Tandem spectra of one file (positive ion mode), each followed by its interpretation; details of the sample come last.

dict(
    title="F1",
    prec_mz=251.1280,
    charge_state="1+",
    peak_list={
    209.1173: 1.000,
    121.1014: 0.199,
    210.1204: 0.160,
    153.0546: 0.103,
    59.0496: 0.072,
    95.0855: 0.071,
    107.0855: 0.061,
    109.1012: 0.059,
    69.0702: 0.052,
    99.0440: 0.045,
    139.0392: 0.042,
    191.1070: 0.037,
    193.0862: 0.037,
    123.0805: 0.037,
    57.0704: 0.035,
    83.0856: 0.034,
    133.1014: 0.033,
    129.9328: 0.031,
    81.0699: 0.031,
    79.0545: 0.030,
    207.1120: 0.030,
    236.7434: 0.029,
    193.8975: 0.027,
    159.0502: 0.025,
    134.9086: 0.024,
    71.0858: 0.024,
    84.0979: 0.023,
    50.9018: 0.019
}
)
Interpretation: Composition C14H19O4+; not identified further. Confidence 1.00. Retention 4.6 min.
Chance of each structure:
12% CCCCCc1oc(CCC(=O)O)c(C(=O)O)c1C as [M+H-H2O]+
10% (7-methoxy-2,2-dimethyl-3,4-dihydrochromen-6-yl) acetate, COc1cc2c(cc1OC(C)=O)CCC(C)(C)O2 as [M+H]+
78% something else
Peak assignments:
59.0496: C3H7O+
69.0702: C5H9+
95.0855: C7H11+
99.0440: C5H7O2+
107.0855: C8H11+
109.1012: C8H13+
121.1014: C9H13+
139.0392: C7H7O3+
153.0546: C8H9O3+ loss of C6H10O
209.1173: C12H17O3+ loss of C2H2O

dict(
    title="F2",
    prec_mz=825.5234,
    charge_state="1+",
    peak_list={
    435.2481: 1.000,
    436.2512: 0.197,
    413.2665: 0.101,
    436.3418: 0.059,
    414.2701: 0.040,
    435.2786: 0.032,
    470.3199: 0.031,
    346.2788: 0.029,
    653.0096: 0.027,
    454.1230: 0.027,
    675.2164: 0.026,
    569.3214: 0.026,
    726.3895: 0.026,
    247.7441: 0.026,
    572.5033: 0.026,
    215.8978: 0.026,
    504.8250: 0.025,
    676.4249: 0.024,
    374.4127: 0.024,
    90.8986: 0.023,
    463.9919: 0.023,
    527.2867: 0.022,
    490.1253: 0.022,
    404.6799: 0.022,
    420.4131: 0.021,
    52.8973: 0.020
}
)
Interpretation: No annotation. Retention 4.7 min.

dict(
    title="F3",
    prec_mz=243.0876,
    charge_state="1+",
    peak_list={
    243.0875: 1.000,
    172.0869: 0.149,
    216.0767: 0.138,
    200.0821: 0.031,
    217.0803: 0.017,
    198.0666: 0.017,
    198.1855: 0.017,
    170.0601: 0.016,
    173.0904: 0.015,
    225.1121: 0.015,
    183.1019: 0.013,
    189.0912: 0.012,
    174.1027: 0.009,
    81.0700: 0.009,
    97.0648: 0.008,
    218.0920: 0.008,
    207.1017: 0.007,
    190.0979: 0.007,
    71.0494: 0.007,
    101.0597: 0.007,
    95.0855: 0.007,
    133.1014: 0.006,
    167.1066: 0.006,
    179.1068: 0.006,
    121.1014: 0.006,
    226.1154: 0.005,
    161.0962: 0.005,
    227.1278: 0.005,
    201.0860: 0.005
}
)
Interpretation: Level 3: C12H10N4O2 | [M+H]+ | lumichrome or isomer | Cc1cc2nc3nc(O)nc(O)c3nc2cc1C. Compound class: Organoheterocyclic compounds > Pteridines and derivatives. Retention 3.0 min.
Peak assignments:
172.0869: C10H10N3+ loss of C2HNO2
198.0666: C11H8N3O+ loss of CH3NO
200.0821: C11H10N3O+ loss of HNCO
216.0767: C11H10N3O2+ loss of HCN
243.0875: C12H11N4O2+ (precursor)

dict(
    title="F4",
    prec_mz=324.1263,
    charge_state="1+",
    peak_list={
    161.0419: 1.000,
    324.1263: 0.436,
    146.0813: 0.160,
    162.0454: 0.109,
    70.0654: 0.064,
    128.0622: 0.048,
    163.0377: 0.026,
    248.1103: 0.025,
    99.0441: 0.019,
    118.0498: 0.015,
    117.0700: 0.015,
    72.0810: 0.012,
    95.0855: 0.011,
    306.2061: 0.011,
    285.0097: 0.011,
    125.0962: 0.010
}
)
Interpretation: Likely formula C16H21NO4S ([M+H]+, ion C16H22NO4S+). Likely class: Benzothiophenes. Confidence 0.91. Retention 3.2 min.
Peak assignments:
70.0654: C4H8N+
146.0813: C6H12NO3+
161.0419: C10H9S+
324.1263: C16H22NO4S+ (precursor)

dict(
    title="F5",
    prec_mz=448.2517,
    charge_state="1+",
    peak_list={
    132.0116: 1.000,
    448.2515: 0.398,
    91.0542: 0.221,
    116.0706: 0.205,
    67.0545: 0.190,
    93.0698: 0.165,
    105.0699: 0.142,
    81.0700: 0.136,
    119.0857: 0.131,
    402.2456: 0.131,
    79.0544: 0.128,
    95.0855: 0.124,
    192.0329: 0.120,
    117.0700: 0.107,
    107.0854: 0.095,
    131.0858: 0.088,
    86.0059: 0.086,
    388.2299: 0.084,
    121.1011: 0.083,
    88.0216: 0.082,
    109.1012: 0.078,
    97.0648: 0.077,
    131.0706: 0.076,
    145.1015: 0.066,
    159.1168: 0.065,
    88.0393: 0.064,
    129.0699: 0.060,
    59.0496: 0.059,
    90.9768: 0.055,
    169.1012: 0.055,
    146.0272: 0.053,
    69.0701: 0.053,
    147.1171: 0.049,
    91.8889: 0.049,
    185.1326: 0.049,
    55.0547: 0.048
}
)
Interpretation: Best formula C25H37NO4S as [M+H]+; not identified further. Retention 4.9 min.
Peak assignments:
55.0547: C4H7+
59.0496: C3H7O+
67.0545: C5H7+
69.0701: C5H9+
79.0544: C6H7+
81.0700: C6H9+
86.0059: C3H4NS+
88.0216: C3H6NS+
88.0393: C3H6NO2+
91.0542: C7H7+
93.0698: C7H9+
95.0855: C7H11+
97.0648: C6H9O+
105.0699: C8H9+
107.0854: C8H11+
109.1012: C8H13+
116.0706: C5H10NO2+
117.0700: C9H9+
119.0857: C9H11+
121.1011: C9H13+
129.0699: C10H9+
131.0706: C6H11O3+
131.0858: C10H11+
132.0116: C4H6NO2S+
145.1015: C11H13+
146.0272: C5H8NO2S+
147.1171: C11H15+
159.1168: C12H15+
169.1012: C13H13+
185.1326: C14H17+
192.0329: C6H10NO4S+
388.2299: C23H34NO2S+ loss of C2H4O2
402.2456: C24H36NO2S+ loss of CH2O2
448.2515: C25H38NO4S+ (precursor)

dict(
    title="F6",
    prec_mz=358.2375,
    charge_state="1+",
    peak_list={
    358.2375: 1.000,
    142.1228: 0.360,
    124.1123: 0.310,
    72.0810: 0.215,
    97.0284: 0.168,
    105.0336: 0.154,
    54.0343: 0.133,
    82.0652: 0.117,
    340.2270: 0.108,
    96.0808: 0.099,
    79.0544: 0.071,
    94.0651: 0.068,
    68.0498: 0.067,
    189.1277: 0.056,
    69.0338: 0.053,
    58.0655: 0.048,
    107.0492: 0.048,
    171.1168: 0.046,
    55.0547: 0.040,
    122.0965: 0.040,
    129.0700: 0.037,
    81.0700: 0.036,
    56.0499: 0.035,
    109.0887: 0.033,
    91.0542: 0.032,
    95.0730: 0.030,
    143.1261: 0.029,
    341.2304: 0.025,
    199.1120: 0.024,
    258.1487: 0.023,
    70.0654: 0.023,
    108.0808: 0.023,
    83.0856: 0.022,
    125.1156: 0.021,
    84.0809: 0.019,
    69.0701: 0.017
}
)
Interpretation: [M+H]+, C22H31NO3, CCN(CC)CC#CCOC(=O)C(O)(c1ccccc1)C1CCCCC1, oxybutynin [level 2]. Retention 3.9 min.
Peak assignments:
54.0343: C3H4N+
55.0547: C4H7+
56.0499: C3H6N+
58.0655: C3H8N+
68.0498: C4H6N+
69.0338: C4H5O+
69.0701: C5H9+
70.0654: C4H8N+
72.0810: C4H10N+
79.0544: C6H7+
81.0700: C6H9+
82.0652: C5H8N+
83.0856: C6H11+
84.0809: C5H10N+
91.0542: C7H7+
94.0651: C6H8N+
96.0808: C6H10N+
97.0284: C5H5O2+
105.0336: C7H5O+
107.0492: C7H7O+
108.0808: C7H10N+
122.0965: C8H12N+
124.1123: C8H14N+
129.0700: C10H9+
142.1228: C8H16NO+
171.1168: C13H15+
189.1277: C13H17O+
199.1120: C14H15O+
258.1487: C16H20NO2+
340.2270: C22H30NO2+ loss of H2O
358.2375: C22H32NO3+ (precursor)

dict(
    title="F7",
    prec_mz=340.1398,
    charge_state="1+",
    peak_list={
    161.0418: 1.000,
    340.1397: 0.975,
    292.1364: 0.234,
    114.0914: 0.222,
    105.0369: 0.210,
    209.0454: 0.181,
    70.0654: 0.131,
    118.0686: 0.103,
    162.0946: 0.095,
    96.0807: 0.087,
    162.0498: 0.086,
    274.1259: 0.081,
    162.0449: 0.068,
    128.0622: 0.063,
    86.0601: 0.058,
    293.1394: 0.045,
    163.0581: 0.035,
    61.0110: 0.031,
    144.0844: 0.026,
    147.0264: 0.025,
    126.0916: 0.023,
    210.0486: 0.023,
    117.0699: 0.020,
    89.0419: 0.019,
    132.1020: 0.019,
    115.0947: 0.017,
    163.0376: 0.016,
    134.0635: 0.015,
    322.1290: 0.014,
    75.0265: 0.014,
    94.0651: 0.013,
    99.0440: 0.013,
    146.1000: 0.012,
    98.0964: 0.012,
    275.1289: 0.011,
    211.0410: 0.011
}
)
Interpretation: Level 4: C17H25NO2S2 | [M+H]+. Retention 3.4 min.
Peak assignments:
70.0654: C4H8N+
86.0601: C4H8NO+
96.0807: C6H10N+
105.0369: C4H9OS+
114.0914: C6H12NO+
118.0686: C5H12NS+
161.0418: C10H9S+
162.0946: C7H16NOS+
209.0454: C11H13S2+
274.1259: C16H20NOS+ loss of CH6OS
292.1364: C16H22NO2S+ loss of CH4S
340.1397: C17H26NO2S2+ (precursor)

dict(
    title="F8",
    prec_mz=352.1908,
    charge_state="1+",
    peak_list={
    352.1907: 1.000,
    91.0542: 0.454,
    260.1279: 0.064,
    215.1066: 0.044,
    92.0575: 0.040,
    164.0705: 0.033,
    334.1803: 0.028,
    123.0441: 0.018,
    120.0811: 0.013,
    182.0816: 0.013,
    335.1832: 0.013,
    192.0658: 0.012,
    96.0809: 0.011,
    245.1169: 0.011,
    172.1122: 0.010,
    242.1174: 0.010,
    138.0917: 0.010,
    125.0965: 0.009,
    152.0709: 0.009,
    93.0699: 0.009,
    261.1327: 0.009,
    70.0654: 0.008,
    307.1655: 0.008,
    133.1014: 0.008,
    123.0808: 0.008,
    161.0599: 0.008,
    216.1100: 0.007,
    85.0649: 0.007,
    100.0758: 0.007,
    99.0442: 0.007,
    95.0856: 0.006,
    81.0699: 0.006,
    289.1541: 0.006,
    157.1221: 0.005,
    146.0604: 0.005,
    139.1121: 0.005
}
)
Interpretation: Composition C22H26NO3+; not identified further. Likely class: Piperidines. Confidence 1.00. Retention 2.9 min.
Peak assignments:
91.0542: C7H7+
123.0441: C7H7O2+
164.0705: C9H10NO2+
215.1066: C14H15O2+
260.1279: C15H18NO3+ loss of C7H8
334.1803: C22H24NO2+ loss of H2O
352.1907: C22H26NO3+ (precursor)

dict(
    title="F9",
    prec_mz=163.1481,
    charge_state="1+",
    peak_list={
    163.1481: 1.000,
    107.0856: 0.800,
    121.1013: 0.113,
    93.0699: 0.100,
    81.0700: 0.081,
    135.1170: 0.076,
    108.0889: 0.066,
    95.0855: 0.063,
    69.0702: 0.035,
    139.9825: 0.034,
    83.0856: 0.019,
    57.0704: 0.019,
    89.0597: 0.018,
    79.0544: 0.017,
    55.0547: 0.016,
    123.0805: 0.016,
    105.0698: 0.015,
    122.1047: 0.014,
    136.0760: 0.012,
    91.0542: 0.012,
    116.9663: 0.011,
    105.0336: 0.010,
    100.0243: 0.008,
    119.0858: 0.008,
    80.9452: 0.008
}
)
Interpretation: Composition C12H19+; not identified further. Confidence 1.00. Retention 3.0 min.
Peak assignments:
69.0702: C5H9+ loss of C7H10
81.0700: C6H9+ loss of C6H10
93.0699: C7H9+ loss of C5H10
95.0855: C7H11+ loss of C5H8
107.0856: C8H11+ loss of C4H8
121.1013: C9H13+ loss of C3H6
135.1170: C10H15+ loss of C2H4
163.1481: C12H19+ (precursor)

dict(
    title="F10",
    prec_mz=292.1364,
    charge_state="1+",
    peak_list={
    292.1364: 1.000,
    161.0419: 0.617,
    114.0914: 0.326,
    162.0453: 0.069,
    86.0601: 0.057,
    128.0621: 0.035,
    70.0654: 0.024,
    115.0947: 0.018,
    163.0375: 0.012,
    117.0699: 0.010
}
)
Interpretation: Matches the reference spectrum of Edonerpic. Formula C16H21NO2S, ion [M+H]+, structure OC1CN(CCCOCCc2ccc3sccc3c2)C1. Class: Organoheterocyclic compounds / Benzothiophenes. Retention 3.3 min.
Peak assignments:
70.0654: C4H8N+
86.0601: C4H8NO+
114.0914: C6H12NO+
117.0699: C9H9+
161.0419: C10H9S+
292.1364: C16H22NO2S+ (precursor)

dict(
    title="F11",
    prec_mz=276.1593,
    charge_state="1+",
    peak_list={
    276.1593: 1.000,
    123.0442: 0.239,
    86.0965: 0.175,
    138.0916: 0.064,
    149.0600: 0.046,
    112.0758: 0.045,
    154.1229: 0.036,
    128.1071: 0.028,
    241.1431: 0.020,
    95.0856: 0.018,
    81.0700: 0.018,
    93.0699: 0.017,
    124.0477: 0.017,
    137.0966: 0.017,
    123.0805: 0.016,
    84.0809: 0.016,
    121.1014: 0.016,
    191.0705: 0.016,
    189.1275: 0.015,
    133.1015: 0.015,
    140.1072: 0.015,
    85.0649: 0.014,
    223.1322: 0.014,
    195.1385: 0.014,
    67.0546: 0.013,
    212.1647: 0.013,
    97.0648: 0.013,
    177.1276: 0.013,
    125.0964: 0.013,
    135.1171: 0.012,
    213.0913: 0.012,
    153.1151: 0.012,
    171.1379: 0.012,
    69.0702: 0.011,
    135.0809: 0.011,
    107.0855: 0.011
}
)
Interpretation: Likely formula C16H21NO3 ([M+H]+, ion C16H22NO3+). Confidence 0.92. Retention 3.6 min.
Chance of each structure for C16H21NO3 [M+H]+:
18% O=C(C=CCCc1ccc(O)c(O)c1)N1CCCCC1 (in silico)
82% something else
Peak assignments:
67.0546: C5H7+
69.0702: C5H9+
81.0700: C6H9+
84.0809: C5H10N+
85.0649: C5H9O+
86.0965: C5H12N+
93.0699: C7H9+
95.0856: C7H11+
97.0648: C6H9O+
107.0855: C8H11+
112.0758: C6H10NO+
121.1014: C9H13+
123.0442: C7H7O2+
123.0805: C8H11O+
125.0964: C8H13O+
128.1071: C7H14NO+
133.1015: C10H13+
135.0809: C9H11O+
135.1171: C10H15+
137.0966: C9H13O+
138.0916: C8H12NO+
140.1072: C8H14NO+
149.0600: C9H9O2+
154.1229: C9H16NO+
171.1379: C10H19O2+
177.1276: C12H17O+ loss of C4H5NO2
189.1275: C13H17O+ loss of C3H5NO2
191.0705: C11H11O3+ loss of C5H11N
195.1385: C12H19O2+ loss of C4H3NO
213.0913: C14H13O2+ loss of C2H9NO
223.1322: C13H19O3+ loss of C3H3N
276.1593: C16H22NO3+ (precursor)

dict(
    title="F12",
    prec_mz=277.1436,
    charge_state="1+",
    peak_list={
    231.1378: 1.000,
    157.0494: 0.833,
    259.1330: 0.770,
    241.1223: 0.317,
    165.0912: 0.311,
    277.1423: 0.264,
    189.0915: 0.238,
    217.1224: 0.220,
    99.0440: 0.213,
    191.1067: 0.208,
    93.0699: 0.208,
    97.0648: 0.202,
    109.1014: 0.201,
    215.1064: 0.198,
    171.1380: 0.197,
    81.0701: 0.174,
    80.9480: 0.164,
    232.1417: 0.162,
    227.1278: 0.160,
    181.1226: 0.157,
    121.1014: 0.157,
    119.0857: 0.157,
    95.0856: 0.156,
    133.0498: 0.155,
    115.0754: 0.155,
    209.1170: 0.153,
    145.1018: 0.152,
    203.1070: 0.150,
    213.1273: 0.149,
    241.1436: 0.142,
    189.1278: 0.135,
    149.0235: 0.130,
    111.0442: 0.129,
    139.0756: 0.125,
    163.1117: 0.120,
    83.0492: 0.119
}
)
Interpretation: Likely formula C16H20O4 ([M+H]+, ion C16H21O4+). Confidence 0.83. Retention 3.7 min.
Chance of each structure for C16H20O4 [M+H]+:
8% CC1=C(C)C(=O)C(CCC2(C)CCC(=O)O2)=C(C)C1=O
8% CC(=CCC1=C(C)C(=O)C(C)=C(C)C1=O)CCC(=O)O
84% something else
Peak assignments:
81.0701: C6H9+
83.0492: C5H7O+
93.0699: C7H9+
95.0856: C7H11+
97.0648: C6H9O+
99.0440: C5H7O2+
109.1014: C8H13+
111.0442: C6H7O2+
115.0754: C6H11O2+
119.0857: C9H11+
121.1014: C9H13+
133.0498: C5H9O4+
139.0756: C8H11O2+
145.1018: C11H13+
149.0235: C8H5O3+
157.0494: C7H9O4+
163.1117: C11H15O+
165.0912: C10H13O2+
181.1226: C11H17O2+ loss of C5H4O2
189.0915: C12H13O2+ loss of C4H8O2
189.1278: C13H17O+ loss of C3H4O3
191.1067: C12H15O2+ loss of C4H6O2
203.1070: C13H15O2+ loss of C3H6O2
209.1170: C12H17O3+ loss of C4H4O
213.1273: C15H17O+ loss of CH2O2 + H2O
215.1064: C14H15O2+ loss of C2H6O2
217.1224: C14H17O2+ loss of C2H4O2
227.1278: C12H19O4+ loss of C4H2
231.1378: C15H19O2+ loss of CH2O2
241.1223: C16H17O2+ loss of 2 H2O
259.1330: C16H19O3+ loss of H2O
277.1423: C16H21O4+ (precursor)
